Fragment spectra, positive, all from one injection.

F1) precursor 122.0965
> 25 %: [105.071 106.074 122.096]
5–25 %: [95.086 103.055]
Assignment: The ion is C8H12N+. It comes off at 0.9 min.
Peak assignments: 95.086 C7H11+ (loss of HCN); 105.071 C8H9+ (loss of NH3); 122.096 C8H12N+ precursor

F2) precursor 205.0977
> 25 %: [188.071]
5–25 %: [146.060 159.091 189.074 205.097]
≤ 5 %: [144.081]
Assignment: Level 2: Tryptophan | C11H12N2O2 | [M+H]+ | NC(Cc1c[nH]c2ccccc12)C(=O)O Could also be O=C(O)CNCc1c[nH]c2ccccc12. Belongs to Organoheterocyclic compounds > Indoles and derivatives. It comes off at 1.1 min.
Peak assignments: 144.081 C10H10N+ (loss of CH3NO2); 146.060 C9H8NO+ (loss of C2H5NO); 159.091 C10H11N2+ (loss of CH2O2); 188.071 C11H10NO2+ (loss of NH3); 205.097 C11H13N2O2+ precursor

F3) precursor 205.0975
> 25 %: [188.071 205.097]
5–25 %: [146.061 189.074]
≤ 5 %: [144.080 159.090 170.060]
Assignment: [M+H]+ of Tryptophan (C11H12N2O2); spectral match. NC(Cc1c[nH]c2ccccc12)C(=O)O The isomer O=C(O)CNCc1c[nH]c2ccccc12 fits about as well. Class: Indoles and derivatives. It comes off at 1.1 min.
Peak assignments: 144.080 C10H10N+ (loss of CH3NO2); 146.061 C9H8NO+ (loss of C2H5NO); 159.090 C10H11N2+ (loss of CH2O2); 170.060 C11H8NO+ (loss of H2O + NH3); 188.071 C11H10NO2+ (loss of NH3); 205.097 C11H13N2O2+ precursor

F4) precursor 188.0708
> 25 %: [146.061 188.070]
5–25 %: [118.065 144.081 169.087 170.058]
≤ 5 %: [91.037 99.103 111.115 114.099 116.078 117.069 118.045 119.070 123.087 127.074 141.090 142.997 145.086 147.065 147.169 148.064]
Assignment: The ion is C11H10NO2+. It comes off at 1.1 min.
Peak assignments: 117.069 C9H9+ (loss of C2HNO2); 118.065 C8H8N+ (loss of C3H2O2); 144.081 C10H10N+ (loss of CO2); 146.061 C9H8NO+ (loss of C2H2O); 188.070 C11H10NO2+ precursor

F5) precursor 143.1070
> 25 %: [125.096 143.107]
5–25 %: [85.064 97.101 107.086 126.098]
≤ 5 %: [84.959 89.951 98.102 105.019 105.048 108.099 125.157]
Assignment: C8H15O2+; most likely C8H14O2 as [M+H]+. No structure assigned. Likely class: Lactones. It comes off at 1.4 min.
Peak assignments: 85.064 C5H9O+ (loss of C3H6O); 97.101 C7H13+ (loss of CH2O2); 107.086 C8H11+ (loss of 2 H2O); 125.096 C8H13O+ (loss of H2O); 143.107 C8H15O2+ precursor
Candidates for C8H14O2 [M+H]+, with the chance of each: 24% CCCC1CCCC(=O)O1; 12% gamma-Octanolactone, CCCCC1CCC(=O)O1; 64% something else

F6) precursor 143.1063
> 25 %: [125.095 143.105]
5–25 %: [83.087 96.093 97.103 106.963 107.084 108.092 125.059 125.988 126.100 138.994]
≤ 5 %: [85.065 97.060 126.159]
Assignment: C8H15O2+; most likely C8H14O2 as [M+H]+. No structure assigned. Likely class: Lactones. It comes off at 1.6 min.
Peak assignments: 83.087 C6H11+ (loss of C2H4O2); 85.065 C5H9O+ (loss of C3H6O); 97.103 C7H13+ (loss of CH2O2); 107.084 C8H11+ (loss of 2 H2O); 125.095 C8H13O+ (loss of H2O); 143.105 C8H15O2+ precursor
Candidates for C8H14O2 [M+H]+, with the chance of each: 29% CCCC1CCCC(=O)O1; 9% gamma-Octanolactone, CCCCC1CCC(=O)O1; 8% 6,7-dimethyloxepan-2-one, CC1CCCC(=O)OC1C; 54% something else

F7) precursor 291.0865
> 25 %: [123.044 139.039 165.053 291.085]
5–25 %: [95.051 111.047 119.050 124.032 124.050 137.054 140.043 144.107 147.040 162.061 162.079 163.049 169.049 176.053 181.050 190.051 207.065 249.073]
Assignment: The ion is C15H15O6+. Likely class: Flavonoids. It comes off at 2.0 min.
Peak assignments: 119.050 C8H7O+; 123.044 C7H7O2+; 139.039 C7H7O3+; 169.049 C8H9O4+; 181.050 C9H9O4+; 207.065 C11H11O4+ (loss of C4H4O2); 249.073 C13H13O5+ (loss of C2H2O); 291.085 C15H15O6+ precursor
Candidates for C15H14O6 [M+H]+, with the chance of each: 24% epicatechin, Oc1cc(O)c2c(c1)OC(c1ccc(O)c(O)c1)C(O)C2; 8% 2-(2,3-dihydroxyphenyl)-3,4-dihydro-2H-chromene-3,5,7-triol, Oc1cc(O)c2c(c1)OC(c1cccc(O)c1O)C(O)C2; 4% O=C1C=CC(C2Oc3cc(O)cc(O)c3CC2O)CC1=O; 3% Mesquitol, Oc1ccc(C2Oc3c(ccc(O)c3O)CC2O)cc1O; 61% something else

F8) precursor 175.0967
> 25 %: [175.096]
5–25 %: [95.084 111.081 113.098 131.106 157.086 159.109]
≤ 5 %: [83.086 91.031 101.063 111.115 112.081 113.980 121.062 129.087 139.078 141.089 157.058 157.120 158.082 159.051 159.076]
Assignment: The ion is C8H15O4+. It comes off at 2.7 min.
Peak assignments: 83.086 C6H11+ (loss of C2H4O4); 95.084 C7H11+ (loss of CH4O4); 111.081 C7H11O+ (loss of CH2O2 + H2O); 113.098 C7H13O+ (loss of CH2O3); 131.106 C7H15O2+ (loss of CO2); 157.086 C8H13O3+ (loss of H2O); 175.096 C8H15O4+ precursor
Candidates for C8H14O4 [M+H]+, with the chance of each: 11% 4-butyl-5-(hydroxymethyl)-1,3-dioxolan-2-one, CCCCC1OC(=O)OC1CO; 6% 2-[(2S,3R)-2-hydroxy-2-methyloxolan-3-yl]propanoic acid, CC(C(=O)O)C1CCOC1(C)O; 83% something else

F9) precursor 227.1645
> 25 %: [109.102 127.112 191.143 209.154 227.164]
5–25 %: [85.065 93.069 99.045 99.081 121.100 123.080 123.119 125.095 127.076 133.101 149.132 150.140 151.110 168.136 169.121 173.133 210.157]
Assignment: The ion is C13H23O3+. It comes off at 3.0 min.
Peak assignments: 85.065 C5H9O+; 93.069 C7H9+; 99.045 C5H7O2+; 99.081 C6H11O+; 109.102 C8H13+; 121.100 C9H13+; 123.080 C8H11O+; 125.095 C8H13O+; 127.076 C7H11O2+; 127.112 C8H15O+; 133.101 C10H13+ (loss of C3H10O3); 149.132 C11H17+ (loss of C2H6O3); 151.110 C10H15O+ (loss of C3H8O2); 169.121 C10H17O2+ (loss of C3H6O); 173.133 C13H17+ (loss of 3 H2O); 191.143 C13H19O+ (loss of 2 H2O); 209.154 C13H21O2+ (loss of H2O); 227.164 C13H23O3+ precursor

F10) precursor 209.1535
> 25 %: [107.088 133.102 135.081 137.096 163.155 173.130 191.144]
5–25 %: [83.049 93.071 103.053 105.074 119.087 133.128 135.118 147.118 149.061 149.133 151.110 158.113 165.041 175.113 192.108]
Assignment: The ion is C13H21O2+. It comes off at 3.6 min.
Peak assignments: 83.049 C5H7O+; 93.071 C7H9+; 103.053 C8H7+; 119.087 C9H11+ (loss of C4H10O2); 133.102 C10H13+ (loss of C3H8O2); 135.081 C9H11O+ (loss of C4H10O); 135.118 C10H15+ (loss of C3H6O2); 137.096 C9H13O+ (loss of C4H8O); 147.118 C11H15+ (loss of C2H6O2); 149.133 C11H17+ (loss of C2H4O2); 151.110 C10H15O+ (loss of C3H6O); 175.113 C12H15O+ (loss of CH6O); 191.144 C13H19O+ (loss of H2O)
Candidates for C13H20O2 [M+H]+, with the chance of each: 31% CC(=O)C=CC12OC1(C)CCCC2(C)C; 5% hydroxy-beta-ionone, CC(=O)C=CC1=C(C)CC(O)CC1(C)C; 5% CC1=CC(=O)CC(C)(C)C1=CCC(C)O; 59% something else

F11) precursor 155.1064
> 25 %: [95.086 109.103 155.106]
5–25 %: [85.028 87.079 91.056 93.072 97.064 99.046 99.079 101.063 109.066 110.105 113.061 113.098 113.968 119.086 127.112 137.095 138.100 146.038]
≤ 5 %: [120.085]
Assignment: C9H15O2+; most likely C9H14O2 as [M+H]+. No structure assigned. Likely class: Lactones. It comes off at 3.6 min.
Peak assignments: 85.028 C4H5O2+ (loss of C5H10); 87.079 C5H11O+ (loss of C4H4O); 91.056 C7H7+ (loss of C2H8O2); 95.086 C7H11+ (loss of C2H4O2); 97.064 C6H9O+ (loss of C3H6O); 99.046 C5H7O2+ (loss of C4H8); 99.079 C6H11O+ (loss of C3H4O); 109.066 C7H9O+ (loss of C2H6O); 109.103 C8H13+ (loss of CH2O2); 113.061 C6H9O2+ (loss of C3H6); 113.098 C7H13O+ (loss of C2H2O); 119.086 C9H11+ (loss of 2 H2O); 127.112 C8H15O+ (loss of CO); 137.095 C9H13O+ (loss of H2O); 155.106 C9H15O2+ precursor
Candidates for C9H14O2 [M+H]+, with the chance of each: 33% Octahydrocoumarin, trans-(-)-, O=C1CCC2CCCCC2O1; 18% 5-pent-1-enyloxolan-2-one, CCCC=CC1CCC(=O)O1; 5% 5-(3-methylbut-1-enyl)oxolan-2-one, CC(C)C=CC1CCC(=O)O1; 3% 5-(2,2-dimethylcyclopropyl)oxolan-2-one, CC1(C)CC1C1CCC(=O)O1; 41% something else

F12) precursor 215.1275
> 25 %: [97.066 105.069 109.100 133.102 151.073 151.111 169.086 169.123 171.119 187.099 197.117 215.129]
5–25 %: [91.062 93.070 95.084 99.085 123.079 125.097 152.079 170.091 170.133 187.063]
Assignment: The ion is C11H19O4+. It comes off at 3.8 min.
Peak assignments: 93.070 C7H9+; 95.084 C7H11+; 97.066 C6H9O+; 105.069 C8H9+; 109.100 C8H13+; 123.079 C8H11O+ (loss of C3H8O3); 125.097 C8H13O+ (loss of C3H6O3); 133.102 C10H13+ (loss of CH6O4); 151.111 C10H15O+ (loss of CH2O2 + H2O); 169.086 C9H13O3+ (loss of C2H6O); 169.123 C10H17O2+ (loss of CH2O2); 197.117 C11H17O3+ (loss of H2O); 215.129 C11H19O4+ precursor

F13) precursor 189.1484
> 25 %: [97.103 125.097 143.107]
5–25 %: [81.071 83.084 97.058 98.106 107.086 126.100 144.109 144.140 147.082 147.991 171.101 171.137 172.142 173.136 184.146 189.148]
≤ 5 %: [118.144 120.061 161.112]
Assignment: C10H21O3+; most likely C10H20O3 as [M+H]+. No structure assigned. Likely class: Fatty Acyls. It comes off at 4.0 min.
Peak assignments: 81.071 C6H9+; 83.084 C6H11+; 97.103 C7H13+ (loss of C3H8O3); 107.086 C8H11+ (loss of C2H10O3); 125.097 C8H13O+ (loss of C2H8O2); 143.107 C8H15O2+ (loss of C2H6O); 171.137 C10H19O2+ (loss of H2O); 189.148 C10H21O3+ precursor
Candidates for C10H20O3 [M+H]+, with the chance of each: 44% ethyl 8-hydroxyoctanoate, CCOC(=O)CCCCCCCO; 3% r-ethyl-3-hydroxyoctanoate, CCCCCC(O)CC(=O)OCC; 53% something else

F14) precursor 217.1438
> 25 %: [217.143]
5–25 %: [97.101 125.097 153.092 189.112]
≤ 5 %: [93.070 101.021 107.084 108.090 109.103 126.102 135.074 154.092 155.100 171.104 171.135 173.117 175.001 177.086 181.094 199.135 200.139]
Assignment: The ion is C11H21O4+. It comes off at 4.3 min.
Peak assignments: 93.070 C7H9+; 97.101 C7H13+; 107.084 C8H11+; 109.103 C8H13+; 125.097 C8H13O+ (loss of C3H8O3); 153.092 C9H13O2+ (loss of C2H8O2); 171.104 C9H15O3+ (loss of C2H6O); 173.117 C9H17O3+ (loss of C2H4O); 189.112 C9H17O4+ (loss of C2H4); 199.135 C11H19O3+ (loss of H2O); 217.143 C11H21O4+ precursor

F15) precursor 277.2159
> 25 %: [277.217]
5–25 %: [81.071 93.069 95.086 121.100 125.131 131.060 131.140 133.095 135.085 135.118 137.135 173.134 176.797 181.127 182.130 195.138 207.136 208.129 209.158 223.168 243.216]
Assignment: The ion is C18H29O2+. It comes off at 5.9 min.
Peak assignments: 81.071 C6H9+; 93.069 C7H9+; 95.086 C7H11+; 121.100 C9H13+; 125.131 C9H17+; 135.118 C10H15+; 173.134 C13H17+; 195.138 C12H19O2+ (loss of C6H10); 207.136 C13H19O2+ (loss of C5H10); 223.168 C14H23O2+ (loss of C4H6); 277.217 C18H29O2+ precursor

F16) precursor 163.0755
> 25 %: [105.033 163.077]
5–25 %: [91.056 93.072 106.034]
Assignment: The ion is C10H11O2+. Possibly formed in the source. It comes off at 6.1 min.
Peak assignments: 91.056 C7H7+ (loss of C3H4O2); 93.072 C7H9+ (loss of C3H2O2); 105.033 C7H5O+ (loss of C3H6O); 163.077 C10H11O2+ precursor

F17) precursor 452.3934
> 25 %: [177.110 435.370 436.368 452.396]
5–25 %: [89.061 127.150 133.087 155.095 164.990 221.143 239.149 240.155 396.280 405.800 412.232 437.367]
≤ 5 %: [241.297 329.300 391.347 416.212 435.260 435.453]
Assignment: The ion is C24H54NO6+. Likely class: Organooxygen compounds. It comes off at 7.4 min.
Peak assignments: 127.150 C9H19+; 239.149 C10H23O6+; 435.370 C24H51O6+ (loss of NH3); 436.368 C23H50NO6+ (loss of CH4); 452.396 C24H54NO6+ precursor

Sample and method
Organism: Homo sapiens
MS platform: maXis
Clinical group: healthy
Material: skin swab, chest
Time: Week 8
Method: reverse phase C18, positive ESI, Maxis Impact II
Data set: Lululemon clothes study
Keywords: clothes, beauty
MassIVE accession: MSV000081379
